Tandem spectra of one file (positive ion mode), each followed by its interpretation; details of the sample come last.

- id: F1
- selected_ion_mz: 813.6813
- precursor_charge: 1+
184.0733, 100 = C5H15NO4P+
184.0987, 16
185.0725, 11
86.1020, 10
777.0485, 10
718.6918, 10
512.3029, 10
337.1190, 9
515.5971, 9
396.9071, 9
679.2072, 9
696.4894, 9
286.1665, 8
751.4575, 8
319.2592, 8
722.3575, 8
725.5238, 8
299.0839, 7
Fragments are those of a sphingomyelin. Mass fits SM 42:2;O2, C47H93N2O6P, as [M+H]+. tR 7.6 min.

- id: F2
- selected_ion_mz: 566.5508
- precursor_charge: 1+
264.2688, 100 = C18H34N+
310.3119, 63 = C20H40NO+
282.2794, 49 = C18H36NO+
299.3041, 19
236.2376, 17 = C16H30N+
265.2744, 17
252.2684, 14 = C17H34N+
107.0926, 12
283.2894, 12
253.2674, 11
564.6222, 11
281.2956, 9
214.1412, 9
327.3392, 8
310.3682, 8
83.0874, 8
211.2047, 8 = C14H27O+
82.0677, 7
Head-group and chain ions give ceramide: Cer 18:1;O2/18:0, C36H71NO3, [M+H]+. Double-bond positions are not determined. tR 11.1 min.

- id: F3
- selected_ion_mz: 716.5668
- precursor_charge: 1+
264.2696, 100 = C18H34N+
518.4937, 33 = C34H64NO2+
265.2729, 21
252.2687, 18 = C17H34N+
282.2771, 13 = C18H36NO+
506.4890, 12 = C33H64NO2+
536.5027, 11 = C34H66NO3+
537.5081, 10
184.0743, 9 = C12H10NO+
519.4965, 9
272.2597, 7 = C16H34NO2+
507.4983, 6
521.5248, 5
698.5643, 5
266.2827, 5 = C18H36N+
575.5285, 4
518.5565, 4
699.5573, 4
Ion C40H78NO9+, likely [M+H]+ of C40H77NO9; structure open. Estimated probability 0.96. tR 10.7 min.

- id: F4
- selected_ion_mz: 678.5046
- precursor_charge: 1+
537.4868, 100 = C34H65O4+
538.4914, 48
268.2656, 31 = C17H34NO+
607.3943, 21
299.2640, 19
307.8970, 18
184.0808, 17
539.4893, 17
207.2105, 16 = C15H27+
271.2248, 16 = C16H31O3+
675.4980, 16
109.0993, 16
175.1219, 16
315.8162, 16
495.2689, 16
535.4647, 15
225.2222, 15 = C15H29O+
169.1959, 14 = C12H25+
Lipid: PE 31:0 (C36H72NO8P, [M+H]+). tR 9.6 min.

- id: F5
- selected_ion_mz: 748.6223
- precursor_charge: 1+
184.0753, 100 = C12H10NO+
204.0898, 21
603.5220, 13
605.5553, 13 = C39H73O4+
130.0553, 9
111.0808, 9 = C7H11O+
86.1059, 9
169.1263, 9
162.0211, 8
185.0723, 8
592.4053, 8
321.2803, 8 = C21H37O2+
639.6321, 8 = C41H83O4+
387.3232, 7 = C26H43O2+
266.2784, 7
284.1664, 7
299.2529, 7
389.2229, 7
[M+H]+ of PC O-34:0, C42H86NO7P (rule-based lipid annotation). tR 8.8 min.

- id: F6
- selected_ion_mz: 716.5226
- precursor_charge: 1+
575.5035, 100 = C37H67O4+
576.5084, 73 = C33H71NO4P+
184.0761, 31 = C12H10NO+
577.5054, 30
523.4607, 22
263.2384, 22 = C18H31O+
195.0056, 17 = C5H8O6P+
95.0872, 14
659.2808, 14
282.2787, 13 = C18H36NO+
306.2817, 11 = C20H36NO+
80.9490, 11
573.4831, 11
244.2400, 10
140.8433, 10
660.3066, 10
161.1395, 9
637.3073, 9
The ion is C39H75NO8P+. Estimated probability 1.00. tR 8.7 min.

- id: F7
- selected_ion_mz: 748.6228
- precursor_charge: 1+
184.0754, 100 = C12H10NO+
185.0846, 13
107.0844, 13 = C8H11+
359.2233, 13
86.0967, 12 = C5H12N+
428.7732, 12
104.1144, 11
184.1690, 11 = C11H22NO+
163.8964, 11
339.2948, 11
229.1313, 10
576.5087, 10 = C33H71NO4P+
186.0861, 10
252.2668, 9 = C17H34N+
269.0460, 9
337.2693, 9
416.7328, 9
492.4689, 9
Level 3: PC O-34:0 | C42H86NO7P | [M+H]+. Sum composition; the individual chains are not resolved. tR 8.9 min.

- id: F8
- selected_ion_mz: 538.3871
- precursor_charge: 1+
397.3674, 100 = C25H49O3+
398.3688, 44
536.6077, 28
282.2809, 24 = C18H36NO+
366.3714, 17 = C24H48NO+
256.2646, 16 = C16H34NO+
139.0043, 15
216.0644, 14
284.2957, 13 = C18H38NO+
102.0920, 13 = C5H12NO+
536.5695, 13
212.1678, 12
285.3053, 12
95.0889, 12
393.4146, 11
218.0657, 11
177.1054, 11
204.0869, 10
LPE 22:0, C27H56NO7P, [M+H]+; lysophosphatidylethanolamine by its class-specific fragments. The spectrum gives chain length, not branching or attachment site. tR 8.9 min.

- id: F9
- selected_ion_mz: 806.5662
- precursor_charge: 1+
184.0750, 100
125.0024, 14
376.2265, 12
142.1340, 8
340.1810, 8
566.5900, 7 = C37H76NO2+
469.3315, 7
432.9235, 7
185.0786, 7
451.7483, 7
400.6904, 7
414.2525, 7
440.1856, 7
256.9544, 6
604.6891, 6
301.1158, 6
527.2994, 6
713.4899, 6 = C43H70O6P+ loss of C3H11NO2
PC 38:6, C46H80NO8P, [M+H]+; phosphatidylcholine by its class-specific fragments. tR 7.6 min.

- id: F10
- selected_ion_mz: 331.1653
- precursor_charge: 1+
120.0820, 100 = C8H10N+
166.0853, 34 = C9H12NO2+
121.0850, 13
131.0474, 8
103.0537, 8 = C8H7+
167.0872, 6
65.0696, 6
164.1381, 6
94.0290, 5 = C5H4NO+
119.8734, 5
148.0720, 5
118.0652, 5 = C8H8N+
93.0735, 5
106.0420, 5
136.0638, 4
The ion is C18H23N2O4+. Estimated probability 1.00. tR 0.8 min.
Candidates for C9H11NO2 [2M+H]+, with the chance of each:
Phenylalanine, NC(Cc1ccccc1)C(=O)O: 0.30
not listed: 0.70

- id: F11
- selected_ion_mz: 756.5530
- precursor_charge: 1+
184.0744, 100
185.0776, 21
125.0002, 20 = C2H6O4P+
93.9269, 15
125.0491, 14
184.0976, 12 = C9H14NO3+
617.5110, 11
721.5786, 11
149.0751, 11
293.2993, 11
337.0976, 11
482.6587, 11
373.2560, 10
756.5540, 10 = C42H79NO8P+ precursor
331.2508, 10
486.8690, 10
439.2334, 10
192.1136, 10
[M+H]+ of PC 34:3, C42H78NO8P (rule-based lipid annotation). tR 8.3 min.

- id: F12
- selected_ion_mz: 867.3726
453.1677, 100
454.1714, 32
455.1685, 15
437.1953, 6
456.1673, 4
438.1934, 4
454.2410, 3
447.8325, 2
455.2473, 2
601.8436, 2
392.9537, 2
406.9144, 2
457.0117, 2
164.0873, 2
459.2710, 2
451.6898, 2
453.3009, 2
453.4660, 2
No confident match or formula. tR 6.1 min.

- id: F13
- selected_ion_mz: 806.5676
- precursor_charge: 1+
184.0741, 100 = C5H15NO4P+
767.0405, 14
673.5826, 13
645.6630, 12
666.4819, 11 = C38H69NO6P+
123.1204, 11
806.5784, 10 = C46H81NO8P+ precursor
709.5287, 9 = C45H74O4P+ loss of CH7NO4
465.2020, 9 = C24H34O7P+
184.1336, 9 = C10H18NO2+
360.2498, 9
539.2847, 9
448.2314, 9
377.2102, 8
186.0835, 8
459.1508, 8
520.5062, 8 = C34H66NO2+
522.5853, 8
PC 38:6, C46H80NO8P, [M+H]+; phosphatidylcholine by its class-specific fragments. Sum composition; the individual chains are not resolved. tR 7.7 min.

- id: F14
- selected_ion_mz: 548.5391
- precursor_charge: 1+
264.2710, 100
330.9578, 39
546.4012, 37
224.2438, 35
239.1652, 33
265.2714, 33
210.1832, 32
280.2747, 30
281.3051, 29
132.1057, 28
240.2670, 28 = C16H34N+
353.2689, 27
507.2722, 27
489.4471, 26
266.2750, 26
375.2287, 24
380.3558, 23
546.4539, 23
Level 3: Cer 18:1;O2/18:0 | C36H71NO3 | [M+H-H2O]+. tR 11.1 min.

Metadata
Species named by the depositors: Homo sapiens
Acquired on: maXis
Study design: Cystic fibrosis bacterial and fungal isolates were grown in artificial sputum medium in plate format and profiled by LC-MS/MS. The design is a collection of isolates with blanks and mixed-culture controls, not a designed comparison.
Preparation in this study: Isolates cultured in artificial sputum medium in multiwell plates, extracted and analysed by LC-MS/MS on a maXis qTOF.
Medium: artificial sputum medium
Material: culture
Dataset: CF Strains ASM Media
